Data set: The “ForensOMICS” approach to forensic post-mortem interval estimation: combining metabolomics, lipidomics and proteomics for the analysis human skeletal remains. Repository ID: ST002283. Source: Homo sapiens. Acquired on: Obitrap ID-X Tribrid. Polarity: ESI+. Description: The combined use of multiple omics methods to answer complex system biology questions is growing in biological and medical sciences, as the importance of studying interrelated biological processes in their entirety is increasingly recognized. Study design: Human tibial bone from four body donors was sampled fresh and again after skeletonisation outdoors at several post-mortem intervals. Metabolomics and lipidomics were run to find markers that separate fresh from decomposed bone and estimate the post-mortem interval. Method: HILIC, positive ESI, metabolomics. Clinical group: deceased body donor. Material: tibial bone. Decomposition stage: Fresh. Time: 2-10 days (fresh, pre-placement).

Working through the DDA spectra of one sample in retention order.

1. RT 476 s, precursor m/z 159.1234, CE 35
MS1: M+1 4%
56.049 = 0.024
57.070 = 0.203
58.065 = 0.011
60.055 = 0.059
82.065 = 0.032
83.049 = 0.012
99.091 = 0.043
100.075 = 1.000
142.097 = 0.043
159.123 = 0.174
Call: C6H15N4O+; most likely C6H14N4O as [M+H]+. No structure assigned. Confidence 0.99.

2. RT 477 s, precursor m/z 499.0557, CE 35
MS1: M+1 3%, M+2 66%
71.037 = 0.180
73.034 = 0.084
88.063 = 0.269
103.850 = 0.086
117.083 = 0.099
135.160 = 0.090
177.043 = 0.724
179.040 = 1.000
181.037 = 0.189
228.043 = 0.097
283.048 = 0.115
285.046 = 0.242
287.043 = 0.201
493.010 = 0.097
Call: Not annotated.

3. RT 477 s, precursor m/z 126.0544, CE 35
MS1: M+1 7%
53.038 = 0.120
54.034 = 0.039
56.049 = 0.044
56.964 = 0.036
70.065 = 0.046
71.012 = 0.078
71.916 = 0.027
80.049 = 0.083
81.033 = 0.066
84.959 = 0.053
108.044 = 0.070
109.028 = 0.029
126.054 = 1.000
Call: C6H8NO2+; most likely C6H7NO2 as [M+H]+. No structure assigned. Confidence 0.76.
Ranked candidates for C6H7NO2 [M+H]+: 2-methyl-4H-1,4-oxazepin-5-one, CC1=CNC(=O)C=CO1 (0.05) | 5-hydroxy-2-methyl-3H-pyridin-4-one, CC1=NC=C(O)C(=O)C1 (0.04) | 5-hydroxy-6-methyl-3H-pyridin-4-one, CC1=C(O)C(=O)CC=N1 (0.03) | not listed (0.88)

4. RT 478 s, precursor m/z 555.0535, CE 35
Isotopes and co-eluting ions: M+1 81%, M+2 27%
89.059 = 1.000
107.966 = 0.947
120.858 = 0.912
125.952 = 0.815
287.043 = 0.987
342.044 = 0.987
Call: Unknown.

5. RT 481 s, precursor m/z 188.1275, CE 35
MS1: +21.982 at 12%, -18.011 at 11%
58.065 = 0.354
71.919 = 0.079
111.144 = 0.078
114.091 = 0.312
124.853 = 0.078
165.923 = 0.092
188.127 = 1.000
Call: The ion is C9H18NO3+. Confidence 0.90.

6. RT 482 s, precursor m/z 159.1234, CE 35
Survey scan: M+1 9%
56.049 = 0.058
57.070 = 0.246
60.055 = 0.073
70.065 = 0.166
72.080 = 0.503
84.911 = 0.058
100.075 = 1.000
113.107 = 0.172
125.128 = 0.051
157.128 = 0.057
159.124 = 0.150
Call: C6H15N4O+; most likely C6H14N4O as [M+H]+. No structure assigned. Confidence 0.97.

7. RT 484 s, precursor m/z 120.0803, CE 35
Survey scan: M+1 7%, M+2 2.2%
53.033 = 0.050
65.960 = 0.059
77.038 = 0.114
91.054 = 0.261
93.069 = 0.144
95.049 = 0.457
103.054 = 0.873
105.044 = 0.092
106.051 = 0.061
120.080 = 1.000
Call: The ion is C8H10N+. Possibly formed in the source. Confidence 1.00.

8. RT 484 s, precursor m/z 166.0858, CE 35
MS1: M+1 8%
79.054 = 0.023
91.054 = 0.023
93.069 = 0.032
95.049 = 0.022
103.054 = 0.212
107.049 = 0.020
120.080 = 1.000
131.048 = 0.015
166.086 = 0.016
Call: Neutral formula C9H11NO2 ([M+H]+); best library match Phenylalanine, SMILES c1(CC(N)C(=O)O)ccccc1.

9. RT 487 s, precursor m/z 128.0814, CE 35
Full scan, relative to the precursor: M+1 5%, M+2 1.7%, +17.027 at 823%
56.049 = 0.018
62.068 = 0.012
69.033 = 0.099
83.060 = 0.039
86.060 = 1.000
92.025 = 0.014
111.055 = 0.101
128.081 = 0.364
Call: The ion is C5H10N3O+. Confidence 1.00.

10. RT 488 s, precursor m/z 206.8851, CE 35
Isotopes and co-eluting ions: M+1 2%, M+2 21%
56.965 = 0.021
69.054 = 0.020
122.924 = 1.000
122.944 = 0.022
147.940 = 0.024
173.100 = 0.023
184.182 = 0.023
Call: No confident match or formula.

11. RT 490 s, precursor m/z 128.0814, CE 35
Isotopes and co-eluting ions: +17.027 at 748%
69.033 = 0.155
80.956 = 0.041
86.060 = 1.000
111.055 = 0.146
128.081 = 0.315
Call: The ion is C5H10N3O+. Confidence 1.00.
Ranked candidates: 4-guanidinobutanoic acid, NC(N)=NCCCC(=O)O as [M+H-H2O]+ (0.07) | NC1=NCCCC(=O)N1 as [M+H]+ (in silico) (0.04) | not listed (0.89)

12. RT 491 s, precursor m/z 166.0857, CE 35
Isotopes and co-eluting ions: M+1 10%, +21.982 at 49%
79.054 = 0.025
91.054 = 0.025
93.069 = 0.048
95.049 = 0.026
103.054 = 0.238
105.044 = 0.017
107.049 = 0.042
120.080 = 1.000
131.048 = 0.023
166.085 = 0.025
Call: Level 2: Phenylalanine | C9H11NO2 | [M+H]+ | NC(Cc1ccccc1)C(=O)O. (Organic acids and derivatives / Carboxylic acids and derivatives)

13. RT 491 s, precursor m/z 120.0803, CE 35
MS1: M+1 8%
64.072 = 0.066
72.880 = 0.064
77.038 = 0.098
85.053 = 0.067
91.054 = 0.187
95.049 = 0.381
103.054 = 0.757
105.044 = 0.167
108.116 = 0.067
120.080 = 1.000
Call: The ion is C8H10N+. Possibly formed in the source. Confidence 1.00.

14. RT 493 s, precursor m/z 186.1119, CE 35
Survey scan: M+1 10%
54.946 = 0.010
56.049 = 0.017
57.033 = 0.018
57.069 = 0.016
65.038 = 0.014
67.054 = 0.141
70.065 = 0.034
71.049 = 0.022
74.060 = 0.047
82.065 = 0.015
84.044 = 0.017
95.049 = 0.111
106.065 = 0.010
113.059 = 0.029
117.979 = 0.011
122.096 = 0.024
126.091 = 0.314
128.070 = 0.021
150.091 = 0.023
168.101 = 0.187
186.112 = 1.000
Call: The ion is C9H16NO3+. Confidence 1.00.

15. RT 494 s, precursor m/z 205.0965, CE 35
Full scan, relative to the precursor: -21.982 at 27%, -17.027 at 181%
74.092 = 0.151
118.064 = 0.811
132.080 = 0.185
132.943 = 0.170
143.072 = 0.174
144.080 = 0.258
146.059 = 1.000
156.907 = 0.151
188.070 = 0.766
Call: Neutral formula C11H12N2O2 ([M+H]+); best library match Tryptophan, SMILES NC(Cc1c[nH]c2ccccc12)C(=O)O.

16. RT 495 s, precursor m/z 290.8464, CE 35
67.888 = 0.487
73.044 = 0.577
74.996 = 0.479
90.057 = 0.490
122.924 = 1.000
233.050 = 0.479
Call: No annotation.

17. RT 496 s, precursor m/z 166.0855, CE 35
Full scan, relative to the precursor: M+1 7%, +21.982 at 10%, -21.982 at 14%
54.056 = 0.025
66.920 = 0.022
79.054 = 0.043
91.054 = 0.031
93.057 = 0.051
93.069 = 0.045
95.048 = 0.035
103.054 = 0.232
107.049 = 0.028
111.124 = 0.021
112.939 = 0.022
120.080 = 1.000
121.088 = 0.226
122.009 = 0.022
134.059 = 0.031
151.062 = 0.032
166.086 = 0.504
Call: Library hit: Phenylalanine; C9H11NO2; [M+H]+; NC(Cc1ccccc1)C(=O)O. (Carboxylic acids and derivatives)

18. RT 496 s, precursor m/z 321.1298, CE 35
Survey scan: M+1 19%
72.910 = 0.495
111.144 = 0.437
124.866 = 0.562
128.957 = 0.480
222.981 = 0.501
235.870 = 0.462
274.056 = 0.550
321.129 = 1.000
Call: Unassigned.
